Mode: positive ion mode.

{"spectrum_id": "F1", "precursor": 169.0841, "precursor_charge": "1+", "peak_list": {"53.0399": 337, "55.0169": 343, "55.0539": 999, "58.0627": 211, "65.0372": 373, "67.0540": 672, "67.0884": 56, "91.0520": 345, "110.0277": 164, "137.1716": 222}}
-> Ion formula C9H13O3+; adduct and structure open. Observed at 24.8 min.
Peak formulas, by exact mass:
- 67.0540 = C5H7+ (C4H6O3 lost)
- 65.0372 = C5H5+ (C4H8O3 lost)
- 55.0539 = C4H7+ (C5H6O3 lost)
- 55.0169 = C3H3O+ (C6H10O2 lost)

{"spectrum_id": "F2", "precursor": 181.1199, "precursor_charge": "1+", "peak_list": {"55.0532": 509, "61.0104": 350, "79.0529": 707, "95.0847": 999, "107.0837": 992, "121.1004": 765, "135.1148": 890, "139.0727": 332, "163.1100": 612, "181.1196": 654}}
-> Ion C11H17O2+, likely [M+H]+ of C11H16O2; structure open. Observed at 25.7 min.
Peak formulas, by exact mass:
- 181.1196 = C11H17O2+ precursor
- 163.1100 = C11H15O+ (H2O lost)
- 135.1148 = C10H15+ (CH2O2 lost)
- 121.1004 = C9H13+ (C2H4O2 lost)
- 107.0837 = C8H11+ (C3H6O2 lost)
- 95.0847 = C7H11+ (C4H6O2 lost)
- 79.0529 = C6H7+ (C5H10O2 lost)
- 55.0532 = C4H7+ (C7H10O2 lost)
Candidates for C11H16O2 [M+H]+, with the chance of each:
- Dihydroactinidiolide, CC1(C)CCCC2(C)OC(=O)C=C12 (0.45)
- 2,2-dimethyl-5-[(E)-pent-2-en-2-yl]furan-3-one, CCC=C(C)C1=CC(=O)C(C)(C)O1 (0.04)
- none of these (0.51)

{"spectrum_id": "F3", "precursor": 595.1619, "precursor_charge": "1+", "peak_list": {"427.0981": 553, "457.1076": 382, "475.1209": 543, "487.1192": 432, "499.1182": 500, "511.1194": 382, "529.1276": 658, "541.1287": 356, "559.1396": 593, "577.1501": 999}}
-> Ion formula C27H31O15+; adduct and structure open. Observed at 21.2 min.
Peak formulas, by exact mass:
- 577.1501 = C27H29O14+ (H2O lost)
- 559.1396 = C27H27O13+ (2 H2O lost)
- 541.1287 = C27H25O12+ (3 H2O lost)
- 529.1276 = C26H25O12+ (CH6O3 lost)
- 511.1194 = C26H23O11+ (CH8O4 lost)
- 499.1182 = C25H23O11+ (C2H8O4 lost)
- 487.1192 = C24H23O11+ (C3H8O4 lost)
- 475.1209 = C23H23O11+ (C4H8O4 lost)
- 457.1076 = C23H21O10+ (C4H10O5 lost)
- 427.0981 = C22H19O9+ (C5H12O6 lost)

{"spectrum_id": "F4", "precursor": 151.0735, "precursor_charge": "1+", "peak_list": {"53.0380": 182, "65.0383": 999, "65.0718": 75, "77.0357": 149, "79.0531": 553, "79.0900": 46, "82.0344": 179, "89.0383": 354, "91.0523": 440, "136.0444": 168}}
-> Ion formula C9H11O2+; adduct and structure open. Observed at 9.9 min.
Peak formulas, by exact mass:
- 89.0383 = C7H5+ (C2H6O2 lost)
- 79.0531 = C6H7+ (C3H4O2 lost)
- 65.0383 = C5H5+ (C4H6O2 lost)
- 53.0380 = C4H5+ (C5H6O2 lost)

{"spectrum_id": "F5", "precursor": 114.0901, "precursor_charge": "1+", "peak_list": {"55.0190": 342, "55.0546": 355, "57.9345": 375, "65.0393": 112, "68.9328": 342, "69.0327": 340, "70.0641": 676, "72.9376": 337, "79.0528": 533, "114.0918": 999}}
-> Ion C6H12NO+, likely [M+H]+ of C6H11NO; structure open. Observed at 20.2 min.
Peak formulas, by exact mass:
- 79.0528 = C6H7+ (H2O + NH3 lost)
- 70.0641 = C4H8N+ (C2H4O lost)
- 69.0327 = C4H5O+ (C2H7N lost)
- 55.0546 = C4H7+ (C2H5NO lost)
Candidates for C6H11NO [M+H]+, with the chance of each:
- Caprolactam, OC1=NCCCCC1 (0.37)
- 2,4,5-trimethyl-2,5-dihydro-1,3-oxazole, CC1=NC(C)OC1C (0.04)
- 1-azaspiro[3.3]heptan-6-ol, OC1CC2(CCN2)C1 (0.04)
- none of these (0.55)

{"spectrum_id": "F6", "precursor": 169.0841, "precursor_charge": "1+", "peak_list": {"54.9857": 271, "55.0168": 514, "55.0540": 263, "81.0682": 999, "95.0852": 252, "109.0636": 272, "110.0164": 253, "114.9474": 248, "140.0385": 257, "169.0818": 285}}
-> Ion formula C9H13O3+; adduct and structure open. Observed at 24.7 min.
Peak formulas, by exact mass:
- 109.0636 = C7H9O+ (C2H4O2 lost)
- 95.0852 = C7H11+ (C2H2O3 lost)
- 81.0682 = C6H9+ (C3H4O3 lost)
- 55.0540 = C4H7+ (C5H6O3 lost)
- 55.0168 = C3H3O+ (C6H10O2 lost)

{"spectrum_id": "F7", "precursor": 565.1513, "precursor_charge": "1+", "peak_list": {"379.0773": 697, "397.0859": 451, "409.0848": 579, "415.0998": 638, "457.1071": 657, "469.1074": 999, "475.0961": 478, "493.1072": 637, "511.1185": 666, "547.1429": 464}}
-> Ion C26H29O14+, likely [M+H]+ of C26H28O14; structure open. Class: Flavonoids. Observed at 21.0 min.
Peak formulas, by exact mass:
- 547.1429 = C26H27O13+ (H2O lost)
- 511.1185 = C26H23O11+ (3 H2O lost)
- 493.1072 = C26H21O10+ (H8O4 lost)
- 475.0961 = C26H19O9+ (H10O5 lost)
- 469.1074 = C24H21O10+ (C2H8O4 lost)
- 457.1071 = C23H21O10+ (C3H8O4 lost)
- 415.0998 = C21H19O9+ (C5H10O5 lost)
- 397.0859 = C21H17O8+ (C5H12O6 lost)
Candidates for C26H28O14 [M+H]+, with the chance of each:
- Schaftoside, O=c1cc(-c2ccc(O)cc2)oc2c(C3OCC(O)C(O)C3O)c(O)c(C3OC(CO)C(O)C(O)C3O)c(O)c12 (0.12)
- Isoschaftoside, O=c1cc(-c2ccc(O)cc2)oc2c(C3OC(CO)C(O)C(O)C3O)c(O)c(C3OCC(O)C(O)C3O)c(O)c12 (0.10)
- none of these (0.78)

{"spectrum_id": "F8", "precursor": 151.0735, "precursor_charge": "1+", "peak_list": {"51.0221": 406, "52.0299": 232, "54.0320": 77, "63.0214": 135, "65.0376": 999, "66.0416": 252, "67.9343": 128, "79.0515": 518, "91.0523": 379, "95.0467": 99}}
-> Ion formula C9H11O2+; adduct and structure open. Observed at 9.8 min.
Peak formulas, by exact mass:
- 65.0376 = C5H5+ (C4H6O2 lost)
- 63.0214 = C5H3+ (C4H8O2 lost)
- 51.0221 = C4H3+ (C5H8O2 lost)

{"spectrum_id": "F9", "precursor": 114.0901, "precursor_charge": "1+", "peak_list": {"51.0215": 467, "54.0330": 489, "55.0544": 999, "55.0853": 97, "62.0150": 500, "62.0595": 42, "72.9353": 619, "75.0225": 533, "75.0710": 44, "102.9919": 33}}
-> Ion C6H12NO+, likely [M+H]+ of C6H11NO; structure open. Observed at 26.2 min.
Peak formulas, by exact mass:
- 62.0595 = C2H8NO+ (C4H4 lost)
- 55.0544 = C4H7+ (C2H5NO lost)
- 54.0330 = C3H4N+ (C3H8O lost)
- 51.0215 = C4H3+ (C2H9NO lost)
Candidates, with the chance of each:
- Norleucine, CCCCC(N)C(=O)O as [M+H-H2O]+ (0.16)
- 3,4-dimethylpyrrolidin-2-one, CC1CNC(=O)C1C as [M+H]+ (0.04)
- none of these (0.80)

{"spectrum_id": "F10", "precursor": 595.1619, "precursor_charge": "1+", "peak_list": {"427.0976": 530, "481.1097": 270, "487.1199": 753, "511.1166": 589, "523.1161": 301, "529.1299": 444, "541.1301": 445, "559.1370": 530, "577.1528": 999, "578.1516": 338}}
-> Ion formula C27H31O15+; adduct and structure open. Observed at 21.2 min.
Peak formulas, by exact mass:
- 577.1528 = C27H29O14+ (H2O lost)
- 559.1370 = C27H27O13+ (2 H2O lost)
- 541.1301 = C27H25O12+ (3 H2O lost)
- 529.1299 = C26H25O12+ (CH6O3 lost)
- 523.1161 = C27H23O11+ (H8O4 lost)
- 511.1166 = C26H23O11+ (CH8O4 lost)
- 487.1199 = C24H23O11+ (C3H8O4 lost)
- 481.1097 = C25H21O10+ (C2H10O5 lost)
- 427.0976 = C22H19O9+ (C5H12O6 lost)

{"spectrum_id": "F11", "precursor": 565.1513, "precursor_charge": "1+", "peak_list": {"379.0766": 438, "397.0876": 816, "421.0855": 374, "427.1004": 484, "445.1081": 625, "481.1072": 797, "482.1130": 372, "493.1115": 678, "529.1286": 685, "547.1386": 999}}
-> [M+H]+ of C26H28O14: Schaftoside, O=c1cc(-c2ccc(O)cc2)oc2c(C3OCC(O)C(O)C3O)c(O)c(C3OC(CO)C(O)C(O)C3O)c(O)c12, or an isomer much like it. Observed at 21.2 min.
Peak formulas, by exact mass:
- 547.1386 = C26H27O13+ (H2O lost)
- 529.1286 = C26H25O12+ (2 H2O lost)
- 493.1115 = C26H21O10+ (H8O4 lost)
- 481.1072 = C25H21O10+ (CH8O4 lost)
- 445.1081 = C22H21O10+ (C4H8O4 lost)
- 427.1004 = C22H19O9+ (C4H10O5 lost)
- 421.0855 = C23H17O8+ (C3H12O6 lost)
- 397.0876 = C21H17O8+ (C5H12O6 lost)
Candidates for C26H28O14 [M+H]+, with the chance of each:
- Schaftoside, O=c1cc(-c2ccc(O)cc2)oc2c(C3OCC(O)C(O)C3O)c(O)c(C3OC(CO)C(O)C(O)C3O)c(O)c12 (0.45)
- Isoschaftoside, O=c1cc(-c2ccc(O)cc2)oc2c(C3OC(CO)C(O)C(O)C3O)c(O)c(C3OCC(O)C(O)C3O)c(O)c12 (0.24)
- Apigenin 6-C-glucoside 8-C-arabinoside, O=c1cc(-c2ccc(O)cc2)oc2c(C3OC(CO)C(O)C3O)c(O)c(C3OC(CO)C(O)C(O)C3O)c(O)c12 (0.08)
- O=c1c(C2OCC(O)C(O)C2O)c(-c2ccc(O)cc2)oc2cc(O)c(C3OC(CO)C(O)C(O)C3O)c(O)c12 (0.06)
- O=c1c(C2OCC(O)C(O)C2O)c(-c2ccc(O)cc2)oc2c(C3OC(CO)C(O)C(O)C3O)c(O)cc(O)c12 (0.04)
- none of these (0.13)

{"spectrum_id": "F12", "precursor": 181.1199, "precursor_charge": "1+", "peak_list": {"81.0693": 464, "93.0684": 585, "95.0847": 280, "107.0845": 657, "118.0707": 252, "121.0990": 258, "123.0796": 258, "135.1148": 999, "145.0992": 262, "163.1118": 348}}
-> Ion C11H17O2+, likely [M+H]+ of C11H16O2; structure open. Observed at 25.7 min.
Peak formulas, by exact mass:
- 145.0992 = C11H13+ (2 H2O lost)
- 135.1148 = C10H15+ (CH2O2 lost)
- 123.0796 = C8H11O+ (C3H6O lost)
- 107.0845 = C8H11+ (C3H6O2 lost)
- 95.0847 = C7H11+ (C4H6O2 lost)
- 93.0684 = C7H9+ (C4H8O2 lost)
- 81.0693 = C6H9+ (C5H8O2 lost)
Candidates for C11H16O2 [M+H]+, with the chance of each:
- Dihydroactinidiolide, CC1(C)CCCC2(C)OC(=O)C=C12 (0.45)
- 4-(4-methylpent-3-enyl)-2,3-dihydropyran-6-one, CC(C)=CCCC1=CC(=O)OCC1 (0.09)
- none of these (0.46)

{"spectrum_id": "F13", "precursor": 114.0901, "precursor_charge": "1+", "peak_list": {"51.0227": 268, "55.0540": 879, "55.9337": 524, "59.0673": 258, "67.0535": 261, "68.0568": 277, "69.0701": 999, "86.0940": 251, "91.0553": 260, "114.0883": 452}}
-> Ion formula C6H12NO+; adduct and structure open. Observed at 23.4 min.
Peak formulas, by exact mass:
- 69.0701 = C5H9+ (CH3NO lost)
- 67.0535 = C5H7+ (CH5NO lost)
- 55.0540 = C4H7+ (C2H5NO lost)
- 51.0227 = C4H3+ (C2H9NO lost)

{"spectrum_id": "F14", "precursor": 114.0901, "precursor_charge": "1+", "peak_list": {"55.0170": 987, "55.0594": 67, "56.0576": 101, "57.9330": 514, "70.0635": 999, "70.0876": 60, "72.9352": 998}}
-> Ion C6H12NO+, likely [M+H]+ of C6H11NO; structure open. Observed at 6.2 min.
Peak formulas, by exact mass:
- 70.0635 = C4H8N+ (C2H4O lost)
- 55.0170 = C3H3O+ (C3H9N lost)
Candidates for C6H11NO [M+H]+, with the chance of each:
- 2,4,5-trimethyl-2,5-dihydro-1,3-oxazole, CC1=NC(C)OC1C (0.14)
- none of these (0.86)

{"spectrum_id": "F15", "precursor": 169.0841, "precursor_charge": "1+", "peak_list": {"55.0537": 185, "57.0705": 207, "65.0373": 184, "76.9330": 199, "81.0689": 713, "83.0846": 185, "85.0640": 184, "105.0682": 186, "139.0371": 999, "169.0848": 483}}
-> Ion C9H13O3+, likely [M+H]+ of C9H12O3; structure open. Observed at 25.0 min.
Peak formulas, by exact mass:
- 169.0848 = C9H13O3+ precursor
- 139.0371 = C7H7O3+ (C2H6 lost)
- 105.0682 = C8H9+ (CH2O2 + H2O lost)
- 85.0640 = C5H9O+ (C4H4O2 lost)
- 83.0846 = C6H11+ (C3H2O3 lost)
- 81.0689 = C6H9+ (C3H4O3 lost)
- 65.0373 = C5H5+ (C4H8O3 lost)
- 55.0537 = C4H7+ (C5H6O3 lost)

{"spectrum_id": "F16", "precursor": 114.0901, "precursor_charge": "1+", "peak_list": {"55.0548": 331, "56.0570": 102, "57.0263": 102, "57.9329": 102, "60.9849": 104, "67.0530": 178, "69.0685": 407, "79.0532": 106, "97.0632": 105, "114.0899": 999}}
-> Ion formula C6H12NO+; adduct and structure open. Observed at 6.0 min.
Peak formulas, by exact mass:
- 114.0899 = C6H12NO+ precursor
- 97.0632 = C6H9O+ (NH3 lost)
- 79.0532 = C6H7+ (H2O + NH3 lost)
- 69.0685 = C5H9+ (CH3NO lost)
- 67.0530 = C5H7+ (CH5NO lost)
- 55.0548 = C4H7+ (C2H5NO lost)

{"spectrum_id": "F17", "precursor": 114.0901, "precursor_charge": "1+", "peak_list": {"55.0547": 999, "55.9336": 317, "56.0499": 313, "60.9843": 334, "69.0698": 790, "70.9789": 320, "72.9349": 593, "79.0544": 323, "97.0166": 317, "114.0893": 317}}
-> Ion C6H12NO+, likely [M+H]+ of C6H11NO; structure open. Observed at 9.4 min.
Peak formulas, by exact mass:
- 114.0893 = C6H12NO+ precursor
- 79.0544 = C6H7+ (H2O + NH3 lost)
- 69.0698 = C5H9+ (CH3NO lost)
- 56.0499 = C3H6N+ (C3H6O lost)
- 55.0547 = C4H7+ (C2H5NO lost)

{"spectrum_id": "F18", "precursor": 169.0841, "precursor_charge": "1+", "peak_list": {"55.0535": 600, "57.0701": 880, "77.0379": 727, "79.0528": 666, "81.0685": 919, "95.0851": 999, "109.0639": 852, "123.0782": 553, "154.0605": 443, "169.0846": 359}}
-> Ion C9H13O3+, likely [M+H]+ of C9H12O3; structure open. Observed at 24.9 min.
Peak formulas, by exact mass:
- 169.0846 = C9H13O3+ precursor
- 154.0605 = C8H10O3+•
- 109.0639 = C7H9O+ (C2H4O2 lost)
- 95.0851 = C7H11+ (C2H2O3 lost)
- 81.0685 = C6H9+ (C3H4O3 lost)
- 79.0528 = C6H7+ (C3H6O3 lost)
- 77.0379 = C6H5+ (C3H8O3 lost)
- 57.0701 = C4H9+ (C5H4O3 lost)
- 55.0535 = C4H7+ (C5H6O3 lost)

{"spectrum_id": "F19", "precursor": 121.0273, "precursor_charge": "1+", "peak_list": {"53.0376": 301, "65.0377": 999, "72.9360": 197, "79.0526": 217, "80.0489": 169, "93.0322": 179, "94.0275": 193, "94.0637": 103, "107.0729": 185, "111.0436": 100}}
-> Ion formula C7H5O2+; adduct and structure open. Observed at 16.7 min.
Peak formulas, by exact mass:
- 93.0322 = C6H5O+ (CO lost)
- 65.0377 = C5H5+ (C2O2 lost)
Candidates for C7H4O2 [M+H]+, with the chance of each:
- 8-oxabicyclo[3.2.1]octa-1(7),3,5-trien-2-one, O=c1ccc2ccc1o2 (0.11)
- cyclopenta[b]furan-2-one, O=C1C=C2C=CC=C2O1 (0.07)
- none of these (0.82)

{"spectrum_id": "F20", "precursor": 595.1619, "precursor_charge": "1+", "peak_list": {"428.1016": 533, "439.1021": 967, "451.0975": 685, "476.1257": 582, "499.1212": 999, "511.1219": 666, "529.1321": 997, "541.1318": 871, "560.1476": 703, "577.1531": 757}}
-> Ion formula C27H31O15+; adduct and structure open. Observed at 21.3 min.
Peak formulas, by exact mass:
- 577.1531 = C27H29O14+ (H2O lost)
- 560.1476 = C27H28O13+•
- 541.1318 = C27H25O12+ (3 H2O lost)
- 529.1321 = C26H25O12+ (CH6O3 lost)
- 511.1219 = C26H23O11+ (CH8O4 lost)
- 499.1212 = C25H23O11+ (C2H8O4 lost)
- 476.1257 = C23H24O11+•
- 451.0975 = C24H19O9+ (C3H12O6 lost)
- 439.1021 = C16H23O14+ (C11H8O lost)

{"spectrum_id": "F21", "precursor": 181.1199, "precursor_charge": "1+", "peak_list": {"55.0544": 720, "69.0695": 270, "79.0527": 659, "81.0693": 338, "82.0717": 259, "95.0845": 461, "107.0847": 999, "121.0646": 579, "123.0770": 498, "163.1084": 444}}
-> Ion formula C11H17O2+; adduct and structure open. Observed at 26.2 min.
Peak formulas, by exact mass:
- 121.0646 = C8H9O+ (C3H8O lost)
- 107.0847 = C8H11+ (C3H6O2 lost)
- 95.0845 = C7H11+ (C4H6O2 lost)
- 81.0693 = C6H9+ (C5H8O2 lost)
- 79.0527 = C6H7+ (C5H10O2 lost)
- 69.0695 = C5H9+ (C6H8O2 lost)
- 55.0544 = C4H7+ (C7H10O2 lost)
Candidates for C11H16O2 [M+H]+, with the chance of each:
- Dihydroactinidiolide, CC1(C)CCCC2(C)OC(=O)C=C12 (0.19)
- none of these (0.81)

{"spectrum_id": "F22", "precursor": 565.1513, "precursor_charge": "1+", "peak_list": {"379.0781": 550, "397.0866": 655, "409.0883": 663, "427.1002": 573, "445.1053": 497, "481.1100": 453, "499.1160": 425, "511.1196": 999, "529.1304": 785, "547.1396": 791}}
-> [M+H]+ of C26H28O14. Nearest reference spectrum Isoschaftoside, O=c1cc(-c2ccc(O)cc2)oc2c(C3OC(CO)C(O)C(O)C3O)c(O)c(C3OCC(O)C(O)C3O)c(O)c12; the fit is partial, so an isomer is as likely. The isomer Schaftoside (O=c1cc(-c2ccc(O)cc2)oc2c(C3OCC(O)C(O)C3O)c(O)c(C3OC(CO)C(O)C(O)C3O)c(O)c12) fits about as well. (Phenylpropanoids and polyketides / Flavonoids). Observed at 20.9 min.
Peak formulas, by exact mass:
- 547.1396 = C26H27O13+ (H2O lost)
- 529.1304 = C26H25O12+ (2 H2O lost)
- 511.1196 = C26H23O11+ (3 H2O lost)
- 481.1100 = C25H21O10+ (CH8O4 lost)
- 427.1002 = C22H19O9+ (C4H10O5 lost)
- 397.0866 = C21H17O8+ (C5H12O6 lost)

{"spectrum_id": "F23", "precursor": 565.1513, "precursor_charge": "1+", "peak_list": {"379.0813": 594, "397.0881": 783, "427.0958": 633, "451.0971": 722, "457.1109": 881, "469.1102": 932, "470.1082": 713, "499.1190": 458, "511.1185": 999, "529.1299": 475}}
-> [M+H]+ of C26H28O14: Isoschaftoside, O=c1cc(-c2ccc(O)cc2)oc2c(C3OC(CO)C(O)C(O)C3O)c(O)c(C3OCC(O)C(O)C3O)c(O)c12, or an isomer much like it. Observed at 21.2 min.
Peak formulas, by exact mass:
- 529.1299 = C26H25O12+ (2 H2O lost)
- 511.1185 = C26H23O11+ (3 H2O lost)
- 499.1190 = C25H23O11+ (CH6O3 lost)
- 469.1102 = C24H21O10+ (C2H8O4 lost)
- 457.1109 = C23H21O10+ (C3H8O4 lost)
- 451.0971 = C24H19O9+ (C2H10O5 lost)
- 397.0881 = C21H17O8+ (C5H12O6 lost)

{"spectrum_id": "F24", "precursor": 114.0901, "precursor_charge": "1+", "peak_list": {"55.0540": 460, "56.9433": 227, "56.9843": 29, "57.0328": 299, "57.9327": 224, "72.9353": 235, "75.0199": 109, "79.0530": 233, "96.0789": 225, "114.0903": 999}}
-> Ion C6H12NO+, likely [M+H]+ of C6H11NO; structure open. Observed at 26.0 min.
Peak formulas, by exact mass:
- 114.0903 = C6H12NO+ precursor
- 96.0789 = C6H10N+ (H2O lost)
- 79.0530 = C6H7+ (H2O + NH3 lost)
- 57.0328 = C3H5O+ (C3H7N lost)
- 55.0540 = C4H7+ (C2H5NO lost)
Candidates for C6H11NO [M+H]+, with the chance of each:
- Caprolactam, OC1=NCCCCC1 (0.44)
- Cyclohexanone oxime, ON=C1CCCCC1 (0.05)
- none of these (0.51)

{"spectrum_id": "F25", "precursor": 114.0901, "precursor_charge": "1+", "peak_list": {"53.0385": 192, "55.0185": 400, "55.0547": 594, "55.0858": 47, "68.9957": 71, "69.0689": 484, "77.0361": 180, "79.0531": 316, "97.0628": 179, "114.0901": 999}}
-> Ion formula C6H12NO+; adduct and structure open. Observed at 7.9 min.
Peak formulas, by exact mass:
- 114.0901 = C6H12NO+ precursor
- 79.0531 = C6H7+ (H2O + NH3 lost)
- 69.0689 = C5H9+ (CH3NO lost)
- 55.0547 = C4H7+ (C2H5NO lost)
- 53.0385 = C4H5+ (C2H7NO lost)

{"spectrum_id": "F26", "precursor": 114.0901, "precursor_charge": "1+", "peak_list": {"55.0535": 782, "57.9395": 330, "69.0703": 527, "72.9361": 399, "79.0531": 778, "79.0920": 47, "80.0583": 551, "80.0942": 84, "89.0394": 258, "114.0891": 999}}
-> Ion formula C6H12NO+; adduct and structure open. Observed at 24.5 min.
Peak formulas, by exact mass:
- 114.0891 = C6H12NO+ precursor
- 79.0531 = C6H7+ (H2O + NH3 lost)
- 69.0703 = C5H9+ (CH3NO lost)
- 55.0535 = C4H7+ (C2H5NO lost)

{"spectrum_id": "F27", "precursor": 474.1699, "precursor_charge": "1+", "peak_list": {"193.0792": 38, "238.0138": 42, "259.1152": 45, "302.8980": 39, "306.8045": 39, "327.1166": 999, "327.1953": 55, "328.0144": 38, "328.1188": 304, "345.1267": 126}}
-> Ion C20H24N7O7+, likely [M+H]+ of C20H23N7O7; structure open. Observed at 7.2 min.
Peak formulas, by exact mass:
- 345.1267 = C15H17N6O4+ (C5H7NO3 lost)
Candidates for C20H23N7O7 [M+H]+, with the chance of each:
- Folinic acid, Nc1nc(=O)c2c([nH]1)NCC(CNc1ccc(C(=O)NC(CCC(=O)O)C(=O)O)cc1)N2C=O (0.43)
- CN1C(=O)c2nc(N)nc(=O)n2CC1CNc1ccc(C(=O)NC(CCC(=O)O)C(=O)O)cc1 (0.13)
- Nc1nc(O)c2c(n1)NC(CNc1ccc(C(=O)NC(CCC(=O)O)C(=O)O)cc1)CN2C=O (0.12)
- 10-Formyltetrahydrofolate, Nc1nc2c(c(=O)[nH]1)NC(CN(C=O)c1ccc(C(=O)NC(CCC(=O)O)C(=O)O)cc1)CN2 (0.07)
- none of these (0.25)

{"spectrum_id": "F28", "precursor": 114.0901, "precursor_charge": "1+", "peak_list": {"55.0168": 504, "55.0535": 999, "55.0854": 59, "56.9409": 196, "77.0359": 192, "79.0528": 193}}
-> Ion formula C6H12NO+; adduct and structure open. Observed at 5.9 min.
Peak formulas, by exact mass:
- 79.0528 = C6H7+ (H2O + NH3 lost)
- 55.0535 = C4H7+ (C2H5NO lost)
- 55.0168 = C3H3O+ (C3H9N lost)

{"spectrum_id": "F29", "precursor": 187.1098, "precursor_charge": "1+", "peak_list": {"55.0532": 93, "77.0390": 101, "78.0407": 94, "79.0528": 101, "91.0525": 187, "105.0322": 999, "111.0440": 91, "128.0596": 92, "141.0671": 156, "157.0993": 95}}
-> Ion formula C13H15O+; adduct and structure open. Observed at 27.2 min.
Peak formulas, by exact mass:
- 157.0993 = C12H13+ (CH2O lost)
- 105.0322 = C7H5O+ (C6H10 lost)
- 91.0525 = C7H7+ (C6H8O lost)
- 79.0528 = C6H7+ (C7H8O lost)
- 77.0390 = C6H5+ (C7H10O lost)
- 55.0532 = C4H7+ (C9H8O lost)

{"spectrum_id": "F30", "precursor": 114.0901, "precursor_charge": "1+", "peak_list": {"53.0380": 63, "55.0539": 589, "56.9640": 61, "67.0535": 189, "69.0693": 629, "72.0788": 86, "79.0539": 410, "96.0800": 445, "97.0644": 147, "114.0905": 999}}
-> Ion formula C6H12NO+; adduct and structure open. Observed at 5.9 min.
Peak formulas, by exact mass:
- 114.0905 = C6H12NO+ precursor
- 97.0644 = C6H9O+ (NH3 lost)
- 96.0800 = C6H10N+ (H2O lost)
- 79.0539 = C6H7+ (H2O + NH3 lost)
- 69.0693 = C5H9+ (CH3NO lost)
- 67.0535 = C5H7+ (CH5NO lost)
- 55.0539 = C4H7+ (C2H5NO lost)
- 53.0380 = C4H5+ (C2H7NO lost)

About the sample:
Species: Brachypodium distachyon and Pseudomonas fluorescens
MS platform: 6520 Quadrupole Time-of-Flight LC/MS
Sample metadata: material: plant growth solution; strain: Bd21 and SBW25
Title: Exometabolome of Brachypodium and rhizosphere Pseudomonas fluorescens with and without Fe
Repository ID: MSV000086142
